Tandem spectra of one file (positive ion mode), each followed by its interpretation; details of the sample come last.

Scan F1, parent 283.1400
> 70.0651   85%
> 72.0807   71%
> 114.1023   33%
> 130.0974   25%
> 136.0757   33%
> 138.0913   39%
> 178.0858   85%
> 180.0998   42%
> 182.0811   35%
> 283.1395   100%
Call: Likely formula C12H18N4O4 ([M+H]+, ion C12H19N4O4+). Confidence 0.81. Collision energy 27.5.
Fragment ions: m/z 70.0651 C4H8N+; m/z 72.0807 C4H10N+; m/z 114.1023 C5H12N3+; m/z 130.0974 C5H12N3O+; m/z 136.0757 C8H10NO+; m/z 138.0913 C8H12NO+; m/z 178.0858 C10H12NO2+; m/z 180.0998 C8H12N4O+•; m/z 182.0811 C9H12NO3+; m/z 283.1395 C12H19N4O4+ (precursor)

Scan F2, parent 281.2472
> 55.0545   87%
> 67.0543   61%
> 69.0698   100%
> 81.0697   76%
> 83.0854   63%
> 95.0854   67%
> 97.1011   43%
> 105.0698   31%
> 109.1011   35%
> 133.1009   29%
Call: Lipid FA 18:2 (C18H32O2, [M+H]+), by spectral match. Collision energy 27.5.
Fragment ions: m/z 55.0545 C4H7+; m/z 67.0543 C5H7+; m/z 69.0698 C5H9+; m/z 81.0697 C6H9+; m/z 83.0854 C6H11+; m/z 95.0854 C7H11+; m/z 97.1011 C7H13+; m/z 105.0698 C8H9+; m/z 109.1011 C8H13+; m/z 133.1009 C10H13+

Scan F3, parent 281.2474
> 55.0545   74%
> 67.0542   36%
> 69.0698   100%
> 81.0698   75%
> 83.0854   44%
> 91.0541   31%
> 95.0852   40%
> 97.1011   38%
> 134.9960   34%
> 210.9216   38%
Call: Ion formula C18H33O2+; adduct and structure open. Confidence 1.00. Collision energy 27.5.
Fragment ions: m/z 55.0545 C4H7+; m/z 67.0542 C5H7+; m/z 69.0698 C5H9+; m/z 81.0698 C6H9+; m/z 83.0854 C6H11+; m/z 91.0541 C7H7+; m/z 95.0852 C7H11+; m/z 97.1011 C7H13+

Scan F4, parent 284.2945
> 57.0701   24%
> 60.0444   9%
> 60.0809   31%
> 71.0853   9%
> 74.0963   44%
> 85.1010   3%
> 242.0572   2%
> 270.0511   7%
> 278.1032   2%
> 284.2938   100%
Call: Likely formula C18H37NO ([M+H]+, ion C18H38NO+). Confidence 0.92. Collision energy 27.5.
Fragment ions: m/z 57.0701 C4H9+; m/z 60.0444 C2H6NO+; m/z 60.0809 C3H10N+; m/z 71.0853 C5H11+; m/z 74.0963 C4H12N+; m/z 85.1010 C6H13+; m/z 284.2938 C18H38NO+ (precursor)
Possible structures for C18H37NO [M+H]+ (probability): N,N-diethyltetradecanamide, CCCCCCCCCCCCCC(=O)N(CC)CC, p=0.19; N-hexadecylacetamide, CCCCCCCCCCCCCCCCNC(C)=O, p=0.10; something else, p=0.71

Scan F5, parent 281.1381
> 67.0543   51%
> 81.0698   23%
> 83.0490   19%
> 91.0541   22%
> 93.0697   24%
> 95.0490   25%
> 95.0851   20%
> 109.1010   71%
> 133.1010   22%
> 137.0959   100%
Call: Likely formula C15H20O5 ([M+H]+, ion C15H21O5+). Confidence 0.87. Collision energy 27.5.
Fragment ions: m/z 67.0543 C5H7+; m/z 81.0698 C6H9+; m/z 83.0490 C5H7O+; m/z 91.0541 C7H7+; m/z 93.0697 C7H9+; m/z 95.0490 C6H7O+; m/z 95.0851 C7H11+; m/z 109.1010 C8H13+; m/z 133.1010 C10H13+; m/z 137.0959 C9H13O+

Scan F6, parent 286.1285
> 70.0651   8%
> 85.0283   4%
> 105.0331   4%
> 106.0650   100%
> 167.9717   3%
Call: Likely formula C13H19NO6 ([M+H]+, ion C13H20NO6+). Confidence 0.96. Collision energy 27.5.
Fragment ions: m/z 70.0651 C4H8N+; m/z 106.0650 C7H8N+
Possible structures for C13H19NO6 [M+H]+ (probability): Nc1ccccc1COC1OC(CO)C(O)C(O)C1O, p=0.24; OCc1ccccc1NC1OC(CO)C(O)C(O)C1O (in silico), p=0.09; something else, p=0.67

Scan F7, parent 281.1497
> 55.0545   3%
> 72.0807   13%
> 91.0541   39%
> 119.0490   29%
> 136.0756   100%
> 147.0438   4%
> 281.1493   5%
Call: C14H20N2O4, [M+H]+: Tyrosyl-Valine or an isomer (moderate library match). CC(C)C(NC(=O)C(N)Cc1ccc(O)cc1)C(=O)O. Collision energy 27.5.
Fragment ions: m/z 72.0807 C4H10N+; m/z 91.0541 C7H7+; m/z 119.0490 C8H7O+; m/z 136.0756 C8H10NO+; m/z 281.1493 C14H21N2O4+ (precursor)

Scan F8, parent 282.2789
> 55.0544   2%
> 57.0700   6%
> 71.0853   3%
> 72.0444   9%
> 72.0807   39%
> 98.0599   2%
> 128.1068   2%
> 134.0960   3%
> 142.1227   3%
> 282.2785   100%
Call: Likely formula C18H35NO ([M+H]+, ion C18H36NO+). Confidence 0.93. Collision energy 27.5.
Fragment ions: m/z 55.0544 C4H7+; m/z 57.0700 C4H9+; m/z 71.0853 C5H11+; m/z 72.0444 C3H6NO+; m/z 72.0807 C4H10N+; m/z 98.0599 C5H8NO+; m/z 128.1068 C7H14NO+; m/z 142.1227 C8H16NO+; m/z 282.2785 C18H36NO+ (precursor)

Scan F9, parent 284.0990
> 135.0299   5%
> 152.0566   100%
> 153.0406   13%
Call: Likely formula C10H13N5O5 ([M+H]+, ion C10H14N5O5+). Confidence 1.00. Collision energy 27.5.
Fragment ions: m/z 135.0299 C5H3N4O+; m/z 152.0566 C5H6N5O+; m/z 153.0406 C5H5N4O2+
Possible structures for C10H13N5O5 [M+H]+ (probability): Guanosine, Nc1nc2c(ncn2C2OC(CO)C(O)C2O)c(=O)[nH]1, p=0.43; something else, p=0.57

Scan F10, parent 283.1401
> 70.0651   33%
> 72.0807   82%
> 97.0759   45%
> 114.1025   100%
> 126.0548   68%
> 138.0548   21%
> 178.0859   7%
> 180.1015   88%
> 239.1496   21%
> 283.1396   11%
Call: Likely formula C12H18N4O4 ([M+H]+, ion C12H19N4O4+). Confidence 0.92. Collision energy 27.5.
Fragment ions: m/z 70.0651 C4H8N+; m/z 72.0807 C4H10N+; m/z 97.0759 C5H9N2+; m/z 114.1025 C5H12N3+; m/z 126.0548 C6H8NO2+; m/z 138.0548 C7H8NO2+; m/z 178.0859 C10H12NO2+; m/z 180.1015 C10H14NO2+; m/z 239.1496 C11H19N4O2+ (loss of CO2); m/z 283.1396 C12H19N4O4+ (precursor)

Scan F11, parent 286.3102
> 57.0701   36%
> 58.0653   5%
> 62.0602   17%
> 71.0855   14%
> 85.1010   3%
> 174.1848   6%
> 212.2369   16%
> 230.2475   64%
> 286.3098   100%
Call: Ion formula C18H40NO+; adduct and structure open. Class: Organonitrogen compounds. Confidence 1.00. Collision energy 27.5.
Fragment ions: m/z 57.0701 C4H9+; m/z 58.0653 C3H8N+; m/z 62.0602 C2H8NO+; m/z 71.0855 C5H11+; m/z 85.1010 C6H13+; m/z 174.1848 C10H24NO+; m/z 212.2369 C14H30N+ (loss of C4H10O); m/z 230.2475 C14H32NO+ (loss of C4H8); m/z 286.3098 C18H40NO+ (precursor)

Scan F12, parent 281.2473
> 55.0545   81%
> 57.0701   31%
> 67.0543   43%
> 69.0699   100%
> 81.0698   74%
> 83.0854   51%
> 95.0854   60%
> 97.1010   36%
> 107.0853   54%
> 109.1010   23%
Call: Lipid FA 18:2 (C18H32O2, [M+H]+), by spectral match. Collision energy 27.5.
Fragment ions: m/z 55.0545 C4H7+; m/z 57.0701 C4H9+; m/z 67.0543 C5H7+; m/z 69.0699 C5H9+; m/z 81.0698 C6H9+; m/z 83.0854 C6H11+; m/z 95.0854 C7H11+; m/z 97.1010 C7H13+; m/z 107.0853 C8H11+; m/z 109.1010 C8H13+

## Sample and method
Species named by the depositors: Glycine max
MS platform: Q Exactive
Dataset: Reference metabolome of Glycine max, several tissues, redundant spectra removed
